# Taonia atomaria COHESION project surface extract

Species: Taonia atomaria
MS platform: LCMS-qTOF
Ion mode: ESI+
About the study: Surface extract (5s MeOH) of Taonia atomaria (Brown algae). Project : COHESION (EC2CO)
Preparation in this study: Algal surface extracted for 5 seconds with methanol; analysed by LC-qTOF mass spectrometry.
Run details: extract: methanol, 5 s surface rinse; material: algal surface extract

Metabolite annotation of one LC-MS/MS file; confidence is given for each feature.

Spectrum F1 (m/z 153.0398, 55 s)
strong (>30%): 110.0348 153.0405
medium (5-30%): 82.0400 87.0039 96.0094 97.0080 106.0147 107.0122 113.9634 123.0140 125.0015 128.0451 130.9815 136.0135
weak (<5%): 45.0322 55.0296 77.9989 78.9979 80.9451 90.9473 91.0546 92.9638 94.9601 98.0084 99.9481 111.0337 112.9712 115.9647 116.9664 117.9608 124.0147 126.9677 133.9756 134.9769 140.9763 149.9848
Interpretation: Ion C5H5N4O2+, likely [M+H]+ of C5H4N4O2; structure open. Confidence 0.94.
Ranked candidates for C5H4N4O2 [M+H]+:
- Oxypurinol, O=c1nc2[nH][nH]cc-2c(=O)[nH]1: 19%
- 3-hydroxy-7H-purin-6-one, O=c1ncn(O)c2nc[nH]c12: 5%
- none of these: 76%
Assigned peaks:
- 153.0405 C5H5N4O2+ (precursor)
- 110.0348 C4H4N3O+
- 82.0400 C3H4N3+

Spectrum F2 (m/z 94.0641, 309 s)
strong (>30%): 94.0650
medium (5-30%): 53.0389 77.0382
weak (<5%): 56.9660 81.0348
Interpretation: Ion formula C6H8N+; adduct and structure open. Confidence 1.00.
Assigned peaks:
- 94.0650 C6H8N+ (precursor)
- 77.0382 C6H5+
- 53.0389 C4H5+

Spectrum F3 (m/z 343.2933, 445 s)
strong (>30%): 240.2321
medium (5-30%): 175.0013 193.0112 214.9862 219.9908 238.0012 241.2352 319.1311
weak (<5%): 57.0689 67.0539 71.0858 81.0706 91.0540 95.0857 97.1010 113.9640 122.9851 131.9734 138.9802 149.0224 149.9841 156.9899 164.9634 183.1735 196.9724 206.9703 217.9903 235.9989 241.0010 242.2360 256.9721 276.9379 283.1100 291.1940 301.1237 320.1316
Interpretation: Ion formula C19H39N2O3+; adduct and structure open. Confidence 1.00.
Assigned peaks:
- 240.2321 C15H30NO+
